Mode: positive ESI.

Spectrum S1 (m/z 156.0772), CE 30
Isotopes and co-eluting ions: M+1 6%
95.061 5 C5H7N2+
110.072 100 C5H8N3+
156.077 28 C6H10N3O2+ precursor
Assignment: The ion is C6H10N3O2+. Likely class: Carboxylic acids and derivatives. May be an in-source fragment. RT 9.6 min.

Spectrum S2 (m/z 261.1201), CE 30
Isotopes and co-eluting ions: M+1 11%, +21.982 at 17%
70.029 4
83.061 23 C4H7N2+
84.045 58 C4H6NO+
87.055 17 C3H7N2O+
88.040 5 C3H6NO2+
98.024 3
101.071 25 C4H9N2O+
116.035 16 C4H6NO3+
129.066 11 C5H9N2O2+
130.050 15 C5H8NO3+
132.077 3
133.061 43 C4H9N2O3+
136.040 4
147.077 19 C5H11N2O3+
167.045 3
181.061 21 C8H9N2O3+
182.045 10 C8H8NO4+
185.057 21 C7H9N2O4+
197.104 3
199.072 18 C8H11N2O4+
202.083 19 C7H12N3O4+
209.056 19
210.040 4
226.083 52 C9H12N3O4+
227.067 83
243.110 100 C9H15N4O4+
244.094 64 C9H14N3O5+
261.120 23 C9H17N4O5+ precursor
Assignment: Likely formula C9H16N4O5 ([M+H]+, ion C9H17N4O5+). Likely class: Carboxylic acids and derivatives. RT 9.6 min.
Possible structures for C9H16N4O5 [M+H]+ (probability): Asn-Gln, NC(=O)CCC(NC(=O)C(N)CC(N)=O)C(=O)O: 0.12 | Glutaminyl-asparagine, NC(=O)CCC(N)C(=O)NC(CC(N)=O)C(=O)O: 0.06 | none of these: 0.82

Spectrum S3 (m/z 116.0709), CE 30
70.065 100 C4H8N+
72.081 78 C4H10N+
74.097 8
98.097 10
116.071 23 C5H10NO2+ precursor
Assignment: The ion is C5H10NO2+. Likely class: Carboxylic acids and derivatives. May be an in-source fragment. RT 9.6 min.

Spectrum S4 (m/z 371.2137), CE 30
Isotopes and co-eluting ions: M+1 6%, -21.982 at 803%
137.069 3
138.053 6
175.119 5 C6H15N4O2+
179.091 37 C6H12N4NaO+
180.075 8 C6H11N3NaO2+
197.101 100 C6H14N4NaO2+
Assignment: The ion is C12H28N8NaO4+. RT 9.6 min.

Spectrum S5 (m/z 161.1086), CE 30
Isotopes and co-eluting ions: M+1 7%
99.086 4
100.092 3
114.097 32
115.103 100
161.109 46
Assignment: Not annotated. RT 9.7 min.

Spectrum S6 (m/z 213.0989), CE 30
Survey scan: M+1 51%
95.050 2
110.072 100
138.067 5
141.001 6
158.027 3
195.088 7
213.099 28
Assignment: No annotation. RT 9.7 min.

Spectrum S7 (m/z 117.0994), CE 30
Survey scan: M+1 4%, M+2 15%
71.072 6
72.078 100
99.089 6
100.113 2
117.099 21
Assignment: No confident match or formula. RT 9.7 min.

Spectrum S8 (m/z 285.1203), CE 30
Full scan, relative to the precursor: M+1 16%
110.072 100 C5H8N3+
138.067 6 C6H8N3O+
156.077 9 C6H10N3O2+
194.095 3
221.104 3
239.115 4 C10H15N4O3+
249.100 3
267.109 8 C11H15N4O4+
285.119 30 C11H17N4O5+ precursor
Assignment: Likely formula C11H16N4O5 ([M+H]+, ion C11H17N4O5+). RT 9.7 min.
Possible structures for C11H16N4O5 [M+H]+ (probability): Glutamylhistidine, NC(CCC(=O)O)C(=O)NC(Cc1c[nH]cn1)C(=O)O: 0.22 | none of these: 0.78

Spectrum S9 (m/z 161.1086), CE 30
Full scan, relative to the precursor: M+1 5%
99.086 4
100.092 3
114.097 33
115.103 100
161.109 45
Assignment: No confident match or formula. RT 9.7 min.

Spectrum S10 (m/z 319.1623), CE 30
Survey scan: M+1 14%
60.056 3
70.065 11 C4H8N+
72.081 1
109.076 1
116.071 10 C5H10NO2+
129.103 1
144.066 2 C6H10NO3+
158.093 3 C6H12N3O2+
168.078 1
175.120 4 C6H15N4O2+
186.088 5 C7H12N3O3+
188.104 2 C7H14N3O3+
204.099 24 C7H14N3O4+
211.121 1
224.103 5 C10H14N3O3+
238.119 1
256.130 7 C11H18N3O4+
274.141 6 C11H20N3O5+
284.125 1
301.152 29 C12H21N4O5+
301.191 1
302.134 3
319.164 100 C12H23N4O6+ precursor
Assignment: Likely formula C12H22N4O6 ([M+H]+, ion C12H23N4O6+). Likely class: Carboxylic acids and derivatives. RT 9.8 min.
Possible structures for C12H22N4O6 [M+H]+ (probability): Imidazolone A, NC(CCCN=C1NC(=O)C(CC(O)C(O)CO)N1)C(=O)O: 0.32 | NC1=NC(CC(O)C(O)CO)C(=O)N1CCCC(N)C(=O)O: 0.09 | N=C1NC(=O)C(CC(O)C(O)CO)N1CCCC(N)C(=O)O: 0.07 | CC1(O)NC(=NCCCC(N)C(=O)O)NC(C)(C(=O)O)C1O: 0.04 | none of these: 0.48

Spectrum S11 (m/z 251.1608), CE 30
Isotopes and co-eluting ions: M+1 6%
59.050 2
70.065 3
72.081 100 C4H10N+
84.081 3
89.107 7 C4H13N2+
198.113 26 C10H16NO3+
198.951 7
215.140 29 C10H19N2O3+
216.123 48 C10H18NO4+
233.151 22 C10H21N2O4+
234.134 11 C10H20NO5+
251.161 80 C10H23N2O5+ precursor
Assignment: Likely formula C10H22N2O5 ([M+H]+, ion C10H23N2O5+). Likely class: Organooxygen compounds. RT 9.9 min.
Possible structures for C10H22N2O5 [M+H]+ (probability): NCCCCNCC(=O)C(O)C(O)C(O)CO (in silico): 0.05 | NCCCCNC1C(O)OC(CO)C(O)C1O (in silico): 0.04 | NCCCCNCC1(O)OC(CO)C(O)C1O (in silico): 0.04 | NCCCCNC(C=O)C(O)C(O)C(O)CO (in silico): 0.03 | none of these: 0.84

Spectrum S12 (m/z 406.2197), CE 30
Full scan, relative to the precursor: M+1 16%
70.065 10 C4H8N+
82.065 9 C5H8N+
84.081 58 C5H10N+
110.060 3 C6H8NO+
116.071 11 C5H10NO2+
129.102 2
179.118 11 C10H15N2O+
207.112 2
209.128 2
210.113 7 C11H16NO3+
225.124 61 C11H17N2O3+
225.147 4
227.139 15 C11H19N2O3+
228.123 7 C11H18NO4+
244.165 13 C11H22N3O3+
246.135 7 C11H20NO5+
255.134 3 C12H19N2O4+
273.144 2
304.166 4 C16H22N3O3+
305.149 3
322.178 51 C16H24N3O4+
334.176 4
335.160 2
352.188 17 C17H26N3O5+
353.173 2
370.199 33 C17H28N3O6+
388.210 29 C17H30N3O7+
406.219 100 C17H32N3O8+ precursor
Assignment: Likely formula C17H31N3O8 ([M+H]+, ion C17H32N3O8+). Likely class: Carboxylic acids and derivatives. RT 10.0 min.
Possible structures for C17H31N3O8 [M+H]+ (probability): NC(CCCCNCC(=O)C(O)C(O)C(O)CO)C(=O)N1CCCC1C(=O)O (in silico): 0.08 | NCCCCC(NCC(=O)C(O)C(O)C(O)CO)C(=O)N1CCCC1C(=O)O (in silico): 0.04 | NC(CCCCNCC1(O)OC(CO)C(O)C1O)C(=O)N1CCCC1C(=O)O (in silico): 0.03 | none of these: 0.85

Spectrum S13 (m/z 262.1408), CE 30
60.045 3
60.056 15
70.065 38
84.081 100 C5H10N+
85.084 13
88.040 10 C3H6NO2+
101.108 13 C5H13N2+
112.087 10
115.087 9
116.071 9
129.103 60 C6H13N2O+
130.062 3
130.087 31 C6H12NO2+
130.106 15
147.113 50 C6H15N2O2+
147.191 3
157.097 3 C7H13N2O2+
158.093 12
175.120 28
184.109 4 C8H14N3O2+
199.108 5
202.118 3
203.103 3
209.093 5 C10H13N2O3+
226.119 4 C10H16N3O3+
232.140 3
244.131 4
245.126 13
Assignment: Tentative: Alpha-Aspartyl-lysine (C10H19N3O5, [M+H]+), O=C(O)C(CCCCN)NC(=O)C(N)CC(=O)O, or a close isomer. (Organic acids and derivatives > Carboxylic acids and derivatives). RT 10.0 min.

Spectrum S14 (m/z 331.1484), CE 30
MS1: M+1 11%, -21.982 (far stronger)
113.986 2
142.873 2
143.032 16 C4H8NaO4+
150.053 4 C6H9NNaO2+
157.098 2
169.095 16 C6H14N2NaO2+
203.886 3
208.936 2
211.106 96 C8H16N2NaO3+
295.128 4
327.737 3
331.149 100 C12H24N2NaO7+ precursor
Assignment: Likely formula C12H24N2O7 ([M+Na]+, ion C12H24N2NaO7+). RT 10.0 min.
Possible structures for C12H24N2O7 [M+Na]+ (probability): NC(CCCCNC(C=O)C(O)C(O)C(O)CO)C(=O)O: 0.16 | NC(CCCCNC1OC(CO)C(O)C(O)C1O)C(=O)O: 0.08 | NCCCCC(NC(C=O)C(O)C(O)C(O)CO)C(=O)O (in silico): 0.05 | Glucoselysine, NC(CCCCNC1C(O)OC(CO)C(O)C1O)C(=O)O: 0.03 | none of these: 0.68

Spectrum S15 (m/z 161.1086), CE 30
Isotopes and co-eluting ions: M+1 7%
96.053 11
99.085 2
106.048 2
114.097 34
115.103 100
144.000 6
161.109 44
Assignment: No annotation. RT 10.1 min.

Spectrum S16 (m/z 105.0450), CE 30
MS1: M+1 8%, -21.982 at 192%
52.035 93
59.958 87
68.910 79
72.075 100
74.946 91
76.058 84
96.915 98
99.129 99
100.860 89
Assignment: Unassigned. RT 10.3 min.

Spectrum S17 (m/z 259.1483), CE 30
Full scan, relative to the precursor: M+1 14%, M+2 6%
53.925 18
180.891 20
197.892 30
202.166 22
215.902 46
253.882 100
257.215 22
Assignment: Unassigned. RT 11.1 min.

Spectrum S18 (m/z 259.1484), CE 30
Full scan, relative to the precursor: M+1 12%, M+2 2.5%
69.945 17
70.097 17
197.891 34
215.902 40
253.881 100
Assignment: Unassigned. RT 11.7 min.

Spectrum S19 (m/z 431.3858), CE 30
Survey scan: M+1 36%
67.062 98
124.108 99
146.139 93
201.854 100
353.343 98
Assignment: No annotation. RT 12.2 min.

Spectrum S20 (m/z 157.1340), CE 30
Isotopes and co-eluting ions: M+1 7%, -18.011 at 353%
70.065 14 C4H8N+
95.049 7
96.081 16 C6H10N+
113.108 100 C6H13N2+
114.092 15 C6H12NO+
141.001 4
157.134 14 C8H17N2O+ precursor
Assignment: Likely formula C8H16N2O ([M+H]+, ion C8H17N2O+). RT 12.4 min.

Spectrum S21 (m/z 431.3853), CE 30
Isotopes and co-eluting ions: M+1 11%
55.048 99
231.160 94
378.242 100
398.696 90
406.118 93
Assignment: No annotation. RT 12.7 min.

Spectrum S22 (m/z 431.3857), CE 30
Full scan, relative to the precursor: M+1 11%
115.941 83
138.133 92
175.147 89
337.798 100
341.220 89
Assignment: No annotation. RT 13.0 min.

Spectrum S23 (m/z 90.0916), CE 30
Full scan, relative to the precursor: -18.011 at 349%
72.081 100 C4H10N+
73.101 75
Assignment: Likely formula C4H11NO ([M+H]+, ion C4H12NO+). RT 13.5 min.
Possible structures for C4H11NO [M+H]+ (probability): Dimethylethanolamine, CN(C)CCO: 0.21 | 2-(ethylamino)ethanol, CCNCCO: 0.04 | none of these: 0.75

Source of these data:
Instrument: Thermo Q Exactive Plus Orbitrap
Method: HILIC, positive mode
Run type: pooled QC
This injection: material: Jejunum
Study: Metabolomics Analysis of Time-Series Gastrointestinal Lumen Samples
